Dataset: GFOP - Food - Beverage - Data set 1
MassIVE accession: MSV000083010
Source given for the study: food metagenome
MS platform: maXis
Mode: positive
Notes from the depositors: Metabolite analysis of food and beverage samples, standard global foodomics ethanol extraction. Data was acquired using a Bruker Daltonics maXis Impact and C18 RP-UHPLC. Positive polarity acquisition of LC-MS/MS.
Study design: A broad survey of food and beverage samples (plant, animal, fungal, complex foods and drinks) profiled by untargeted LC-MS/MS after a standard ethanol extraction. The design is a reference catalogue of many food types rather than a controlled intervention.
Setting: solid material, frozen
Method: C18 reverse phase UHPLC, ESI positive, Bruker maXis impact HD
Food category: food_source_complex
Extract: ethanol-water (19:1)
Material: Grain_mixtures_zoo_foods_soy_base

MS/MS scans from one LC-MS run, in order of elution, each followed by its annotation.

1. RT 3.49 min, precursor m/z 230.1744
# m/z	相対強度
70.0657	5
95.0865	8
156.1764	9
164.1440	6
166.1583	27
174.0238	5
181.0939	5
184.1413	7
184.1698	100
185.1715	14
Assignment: C12H24NO3+; most likely C12H23NO3 as [M+H]+. No structure assigned. Class: Carboxylic acids and derivatives. Confidence 0.94.
Assigned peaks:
m/z 70.0657 C4H8N+
m/z 164.1440 C11H18N+
m/z 166.1583 C11H20N+
m/z 184.1698 C11H22NO+

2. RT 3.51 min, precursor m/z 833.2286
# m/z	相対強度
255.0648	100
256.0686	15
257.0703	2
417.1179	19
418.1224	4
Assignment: Ion formula C42H41O18+; adduct and structure open. Confidence 0.96.
Chance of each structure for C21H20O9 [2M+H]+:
Daidzin, O=c1c(-c2ccc(O)cc2)coc2cc(OC3OC(CO)C(O)C(O)C3O)ccc12: 0.30
O=c1cc(-c2ccccc2)oc2cc(OC3OC(CO)C(O)C(O)C3O)cc(O)c12: 0.11
Toringin, O=c1cc(-c2ccccc2)oc2cc(O)cc(OC3OC(CO)C(O)C(O)C3O)c12: 0.03
O=c1cc(-c2ccc(OC3OC(CO)C(O)C(O)C3O)c(O)c2)oc2ccccc12: 0.03
something else: 0.53
Assigned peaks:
m/z 255.0648 C15H11O4+
m/z 417.1179 C21H21O9+

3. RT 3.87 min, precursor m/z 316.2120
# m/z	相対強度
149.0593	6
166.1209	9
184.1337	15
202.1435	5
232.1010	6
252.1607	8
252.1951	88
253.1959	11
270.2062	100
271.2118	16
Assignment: C16H30NO5+; most likely C16H29NO5 as [M+H]+. No structure assigned. Confidence 0.90.
Assigned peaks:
m/z 149.0593 C9H9O2+
m/z 184.1337 C10H18NO2+
m/z 202.1435 C10H20NO3+
m/z 252.1951 C15H26NO2+
m/z 270.2062 C15H28NO3+

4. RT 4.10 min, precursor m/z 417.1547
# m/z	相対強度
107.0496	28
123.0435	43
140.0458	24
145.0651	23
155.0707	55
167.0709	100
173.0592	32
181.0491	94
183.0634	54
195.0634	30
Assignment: Ion formula C22H25O8+; adduct and structure open. Confidence 0.99.
Assigned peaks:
m/z 107.0496 C7H7O+
m/z 123.0435 C7H7O2+
m/z 140.0458 C7H8O3+•
m/z 145.0651 C10H9O+
m/z 155.0707 C8H11O3+
m/z 167.0709 C9H11O3+
m/z 173.0592 C11H9O2+
m/z 181.0491 C9H9O4+

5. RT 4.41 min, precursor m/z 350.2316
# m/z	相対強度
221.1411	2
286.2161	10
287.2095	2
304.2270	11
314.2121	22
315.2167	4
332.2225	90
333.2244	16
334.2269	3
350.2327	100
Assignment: C20H32NO4+; most likely C20H31NO4 as [M+H]+. No structure assigned. Confidence 0.92.
Chance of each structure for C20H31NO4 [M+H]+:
CC12CC3(CCC4C(C)(C(=O)O)CCCC4(C)C3CC1O)CC(=O)N2: 0.10
something else: 0.90
Assigned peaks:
m/z 286.2161 C19H28NO+
m/z 304.2270 C19H30NO2+
m/z 314.2121 C20H28NO2+
m/z 332.2225 C20H30NO3+
m/z 350.2327 precursor

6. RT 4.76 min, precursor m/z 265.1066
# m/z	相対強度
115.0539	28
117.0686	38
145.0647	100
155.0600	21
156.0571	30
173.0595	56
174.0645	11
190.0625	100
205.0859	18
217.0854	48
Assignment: Ion formula C14H17O5+; adduct and structure open. Confidence 0.97.
Chance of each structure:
COC(=O)C=CC=Cc1cc(OC)c(O)c(OC)c1 as [M+H]+: 0.06
COc1cc(C2OCC3C(O)OCC23)cc(OC)c1O as [M+H-H2O]+: 0.05
something else: 0.89
Assigned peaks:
m/z 115.0539 C9H7+
m/z 145.0647 C10H9O+
m/z 156.0571 C11H8O+•
m/z 173.0595 C11H9O2+
m/z 190.0625 C11H10O3+•
m/z 205.0859 C12H13O3+
m/z 217.0854 C13H13O3+

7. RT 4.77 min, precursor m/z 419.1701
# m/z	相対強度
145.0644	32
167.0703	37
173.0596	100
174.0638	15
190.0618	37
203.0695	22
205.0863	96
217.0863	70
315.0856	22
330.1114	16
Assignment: [M+H]+ of C22H26O8. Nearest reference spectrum syringaresinol, COc1cc(C2OCC3C(c4cc(OC)c(O)c(OC)c4)OCC23)cc(OC)c1O; the fit is partial, so an isomer is as likely.
Assigned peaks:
m/z 145.0644 C10H9O+
m/z 167.0703 C9H11O3+
m/z 173.0596 C11H9O2+
m/z 190.0618 C11H10O3+•
m/z 203.0695 C12H11O3+
m/z 205.0863 C12H13O3+
m/z 217.0863 C13H13O3+
m/z 315.0856 C17H15O6+

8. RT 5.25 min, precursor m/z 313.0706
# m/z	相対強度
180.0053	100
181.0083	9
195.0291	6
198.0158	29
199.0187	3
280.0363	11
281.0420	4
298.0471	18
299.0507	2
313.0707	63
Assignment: C17H13O6+; most likely C17H12O6 as [M+H]+. No structure assigned. Confidence 1.00.
Chance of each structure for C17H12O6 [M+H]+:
Betavulgarin, COc1c2c(cc3occ(-c4ccccc4O)c(=O)c13)OCO2: 0.49
something else: 0.51
Assigned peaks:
m/z 195.0291 C9H7O5+
m/z 198.0158 C8H6O6+•
m/z 298.0471 C16H10O6+•
m/z 313.0707 precursor

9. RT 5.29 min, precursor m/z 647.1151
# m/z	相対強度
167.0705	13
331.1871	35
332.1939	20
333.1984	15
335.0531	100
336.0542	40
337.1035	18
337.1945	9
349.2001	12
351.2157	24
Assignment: C34H24NaO12+; most likely C17H12O6 as [2M+Na]+. No structure assigned. Another ion of the same compound would help confirm this. Confidence 0.93.
Assigned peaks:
m/z 167.0705 C9H11O3+
m/z 335.0531 C17H12NaO6+

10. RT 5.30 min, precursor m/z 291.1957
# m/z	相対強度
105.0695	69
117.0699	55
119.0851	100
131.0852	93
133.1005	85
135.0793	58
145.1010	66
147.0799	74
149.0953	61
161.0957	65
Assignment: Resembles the [M+H-H2O]+ spectrum of FA 18:4+1O (CCC=CCC1C(=O)C=CC1CCCCCCCC(=O)O, m/z 275.2006); the precursor differs by +O. Ion formula C18H27O3+. Likely change: an extra oxygen (hydroxylated or oxidized form). Treat the relationship as a lead only.
Assigned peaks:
m/z 105.0695 C8H9+
m/z 117.0699 C9H9+
m/z 119.0851 C9H11+
m/z 131.0852 C10H11+
m/z 133.1005 C10H13+
m/z 135.0793 C9H11O+
m/z 145.1010 C11H13+
m/z 147.0799 C10H11O+
m/z 149.0953 C10H13O+
m/z 161.0957 C11H13O+

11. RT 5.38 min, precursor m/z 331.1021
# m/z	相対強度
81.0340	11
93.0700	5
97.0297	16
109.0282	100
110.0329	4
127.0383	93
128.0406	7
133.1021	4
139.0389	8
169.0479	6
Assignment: Ion formula C14H19O9+; adduct and structure open. Class: Carboxylic acids and derivatives. Confidence 1.00.
Chance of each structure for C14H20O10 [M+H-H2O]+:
CC(=O)OCC1OC(O)C(OC(C)=O)C(OC(C)=O)C1OC(C)=O: 0.18
something else: 0.82
Assigned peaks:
m/z 81.0340 C5H5O+
m/z 93.0700 C7H9+
m/z 109.0282 C6H5O2+
m/z 127.0383 C6H7O3+
m/z 139.0389 C7H7O3+

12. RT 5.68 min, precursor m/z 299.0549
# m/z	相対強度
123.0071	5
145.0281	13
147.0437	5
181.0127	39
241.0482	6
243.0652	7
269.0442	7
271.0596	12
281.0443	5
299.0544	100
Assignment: Ion formula C16H11O6+; adduct and structure open. Confidence 1.00.
Assigned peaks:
m/z 145.0281 C9H5O2+
m/z 147.0437 C9H7O2+
m/z 181.0127 C8H5O5+
m/z 243.0652 C14H11O4+
m/z 269.0442 C15H9O5+
m/z 271.0596 C15H11O5+
m/z 281.0443 C16H9O5+
m/z 299.0544 precursor

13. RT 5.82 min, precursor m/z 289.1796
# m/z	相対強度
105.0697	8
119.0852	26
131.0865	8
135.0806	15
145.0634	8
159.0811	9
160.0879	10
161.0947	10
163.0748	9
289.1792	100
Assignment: Ion formula C18H25O3+; adduct and structure open. Confidence 0.99.
Assigned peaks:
m/z 105.0697 C8H9+
m/z 119.0852 C9H11+
m/z 135.0806 C9H11O+
m/z 159.0811 C11H11O+
m/z 160.0879 C11H12O+•
m/z 163.0748 C10H11O2+
m/z 289.1792 precursor

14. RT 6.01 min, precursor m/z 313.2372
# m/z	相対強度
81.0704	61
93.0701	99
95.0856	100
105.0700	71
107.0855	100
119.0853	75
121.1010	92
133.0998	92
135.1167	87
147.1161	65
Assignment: Ion formula C18H33O4+; adduct and structure open. Confidence 1.00.
Assigned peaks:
m/z 81.0704 C6H9+
m/z 93.0701 C7H9+
m/z 95.0856 C7H11+
m/z 105.0700 C8H9+
m/z 107.0855 C8H11+
m/z 119.0853 C9H11+
m/z 121.1010 C9H13+
m/z 135.1167 C10H15+
m/z 147.1161 C11H15+

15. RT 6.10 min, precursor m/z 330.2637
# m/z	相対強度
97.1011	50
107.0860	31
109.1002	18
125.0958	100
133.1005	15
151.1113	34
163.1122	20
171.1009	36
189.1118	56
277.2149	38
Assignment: C18H36NO4+; most likely C18H32O4 as [M+NH4]+. No structure assigned. Confidence 0.91.
Assigned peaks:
m/z 97.1011 C7H13+
m/z 107.0860 C8H11+
m/z 109.1002 C8H13+
m/z 125.0958 C8H13O+
m/z 133.1005 C10H13+
m/z 151.1113 C10H15O+
m/z 163.1122 C11H15O+
m/z 171.1009 C9H15O3+
m/z 189.1118 C9H17O4+
m/z 277.2149 C18H29O2+

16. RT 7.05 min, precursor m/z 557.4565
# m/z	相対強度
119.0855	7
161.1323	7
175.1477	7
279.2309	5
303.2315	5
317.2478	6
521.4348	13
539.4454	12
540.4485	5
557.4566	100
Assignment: Best ion formula, uncertain: C36H61O4+. Confidence 0.81.
Assigned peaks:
m/z 119.0855 C9H11+
m/z 161.1323 C12H17+
m/z 175.1477 C13H19+
m/z 279.2309 C18H31O2+
m/z 303.2315 C20H31O2+
m/z 317.2478 C21H33O2+
m/z 521.4348 C36H57O2+
m/z 539.4454 C36H59O3+
m/z 557.4566 precursor

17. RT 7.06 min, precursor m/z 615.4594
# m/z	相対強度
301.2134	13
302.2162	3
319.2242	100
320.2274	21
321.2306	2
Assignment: Ion formula C36H64NaO6+; adduct and structure open. Class: Fatty Acyls. Confidence 0.96.
Assigned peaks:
m/z 301.2134 C18H30NaO2+
m/z 319.2242 C18H32NaO3+

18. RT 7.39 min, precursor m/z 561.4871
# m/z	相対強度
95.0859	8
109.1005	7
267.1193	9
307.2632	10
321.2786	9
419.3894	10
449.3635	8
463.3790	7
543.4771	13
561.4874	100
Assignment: Ion formula C36H65O4+; adduct and structure open. Confidence 0.99.
Assigned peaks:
m/z 95.0859 C7H11+
m/z 109.1005 C8H13+
m/z 307.2632 C20H35O2+
m/z 321.2786 C21H37O2+
m/z 419.3894 C28H51O2+
m/z 449.3635 C28H49O4+
m/z 463.3790 C29H51O4+
m/z 543.4771 C36H63O3+
m/z 561.4874 precursor

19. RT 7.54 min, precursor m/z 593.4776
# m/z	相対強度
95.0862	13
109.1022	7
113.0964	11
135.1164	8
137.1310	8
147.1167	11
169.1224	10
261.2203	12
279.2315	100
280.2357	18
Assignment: Ion formula C36H65O6+; adduct and structure open. Class: Fatty Acyls. Confidence 1.00.
Assigned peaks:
m/z 95.0862 C7H11+
m/z 113.0964 C7H13O+
m/z 135.1164 C10H15+
m/z 147.1167 C11H15+
m/z 169.1224 C10H17O2+
m/z 261.2203 C18H29O+
m/z 279.2315 C18H31O2+

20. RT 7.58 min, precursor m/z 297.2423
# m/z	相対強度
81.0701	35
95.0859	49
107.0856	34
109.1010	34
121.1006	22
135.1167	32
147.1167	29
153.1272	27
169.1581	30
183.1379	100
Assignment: Ion formula C18H33O3+; adduct and structure open. Confidence 1.00.
Assigned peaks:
m/z 81.0701 C6H9+
m/z 95.0859 C7H11+
m/z 107.0856 C8H11+
m/z 109.1010 C8H13+
m/z 121.1006 C9H13+
m/z 135.1167 C10H15+
m/z 147.1167 C11H15+
m/z 153.1272 C10H17O+
m/z 169.1581 C11H21O+
m/z 183.1379 C11H19O2+
